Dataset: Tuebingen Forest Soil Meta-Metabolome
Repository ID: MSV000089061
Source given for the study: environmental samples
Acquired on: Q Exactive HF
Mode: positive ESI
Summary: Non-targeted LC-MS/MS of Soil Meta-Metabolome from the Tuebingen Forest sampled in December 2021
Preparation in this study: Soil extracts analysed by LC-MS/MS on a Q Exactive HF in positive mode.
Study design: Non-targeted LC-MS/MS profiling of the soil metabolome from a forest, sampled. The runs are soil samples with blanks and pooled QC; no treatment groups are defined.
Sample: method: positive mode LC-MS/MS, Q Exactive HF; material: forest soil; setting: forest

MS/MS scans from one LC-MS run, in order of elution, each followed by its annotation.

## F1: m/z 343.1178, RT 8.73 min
121.1017|9
165.0911|22 = C10H13O2+
269.1898|7
285.1848|18
310.0829|19
313.0706|44 = C17H13O6+
314.0742|9
328.0939|46 = C18H16O6+•
329.0962|11
343.1176|100 = C19H19O6+ precursor
Ion C19H19O6+, likely [M+H]+ of C19H18O6; structure open. Confidence 0.97.

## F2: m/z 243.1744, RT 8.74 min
71.0497|18 = C4H7O+
145.1017|7 = C11H13+
157.1004|10
159.1167|11 = C12H15+
171.1167|100 = C13H15+
172.1200|15
173.1326|43 = C13H17+
183.1167|8 = C14H15+
185.1323|9 = C14H17+
243.1739|85 = C17H23O+ precursor
Ion formula C17H23O+; adduct and structure open. Confidence 0.99.

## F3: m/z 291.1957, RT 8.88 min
67.0549|47 = C5H7+
69.0705|47 = C5H9+
79.0548|42 = C6H7+
81.0705|47 = C6H9+
93.0704|78 = C7H9+
95.0860|100 = C7H11+
107.0495|81 = C7H7O+
107.0859|46 = C8H11+
119.0858|41 = C9H11+
135.0806|41 = C9H11O+
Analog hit: FA 18:3;O2 | [M+H-H2O]+ | delta -2.0157 | -H2. 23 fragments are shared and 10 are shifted. Ion formula C18H27O3+. The formula is firmer than the structure.

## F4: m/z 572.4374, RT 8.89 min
57.0706|10 = C4H9+
71.0859|5 = C5H11+
74.0970|100
85.1017|4 = C6H13+
89.0602|19 = C4H9O2+
133.0857|8
218.0954|12
Ion formula C28H62NO10+; adduct and structure open. Confidence 1.00.

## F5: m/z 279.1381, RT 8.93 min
81.0704|2 = C6H9+
95.0859|3 = C7H11+
109.1011|2 = C8H13+
155.0852|2 = C12H11+
197.1322|1 = C15H17+
219.0655|2
253.1949|2
264.1144|13 = C18H16O2+•
265.1181|3
279.1378|100 = C19H19O2+ precursor
Ion formula C19H19O2+; adduct and structure open. Confidence 0.99.

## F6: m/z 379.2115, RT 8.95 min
74.0970|10
93.0704|12 = C7H9+
107.0859|34 = C8H11+
135.0808|5 = C9H11O+
135.1169|100 = C10H15+
136.1203|11
181.1222|5 = C11H17O2+
195.1380|29 = C12H19O2+
301.1800|9 = C19H25O3+
379.2129|5 = C21H31O6+ precursor
Ion C21H31O6+, likely [M+H]+ of C21H30O6; structure open. Confidence 0.85.

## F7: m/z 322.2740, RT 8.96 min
57.0704|9 = C4H9+
74.0971|100
81.0703|16 = C6H9+
93.0700|8 = C7H9+
95.0857|15 = C7H11+
105.0701|8 = C8H9+
109.1013|11 = C8H13+
129.0545|15
135.0442|31 = C8H7O2+
218.9911|13
Ion formula C20H36NO2+; adduct and structure open. Confidence 1.00.

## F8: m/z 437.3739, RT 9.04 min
57.0706|10 = C4H9+
74.0970|100 = C4H12N+
75.1003|5
95.0496|5 = C6H7O+
191.1794|14 = C14H23+
287.2366|5
305.2473|7 = C20H33O2+
371.2188|7
Ion formula C26H49N2O3+; adduct and structure open. Another ion of the same compound would help confirm this. Confidence 0.93.

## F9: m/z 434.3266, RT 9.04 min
57.0706|10 = C4H9+
74.0970|100 = C4H12N+
95.0496|7 = C6H7O+
191.1794|20 = C14H23+
243.2110|3
287.2367|8 = C20H31O+
305.2473|12 = C20H33O2+
Best ion formula, uncertain: C26H44NO4+. Another ion of the same compound would help confirm this. Confidence 0.71.

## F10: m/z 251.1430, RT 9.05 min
166.0777|10
181.1012|29 = C14H13+
182.1046|5
209.0960|100 = C15H13O+
210.0994|18
251.1431|22 = C18H19O+ precursor
Ion formula C18H19O+; adduct and structure open. Confidence 0.98.

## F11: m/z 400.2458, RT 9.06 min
57.0705|10 = C4H9+
74.0970|81 = C4H12N+
88.0761|9 = C4H10NO+
95.0858|11 = C7H11+
107.0857|10 = C8H11+
109.1015|9 = C8H13+
121.0285|14 = C7H5O2+
187.1119|25 = C13H15O+
343.2235|15
400.2462|100 = C22H35NNaO4+ precursor
Ion formula C22H35NNaO4+; adduct and structure open. Another ion of the same compound would help confirm this. Confidence 0.91.

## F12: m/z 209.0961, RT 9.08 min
98.9844|6
123.0807|12
151.1119|6
153.0915|8
155.0856|8 = C12H11+
165.0702|5 = C13H9+
166.0776|22 = C13H10+•
181.1013|51 = C14H13+
182.1053|8
209.0962|100 = C15H13O+ precursor
Ion formula C15H13O+; adduct and structure open. Confidence 0.98.
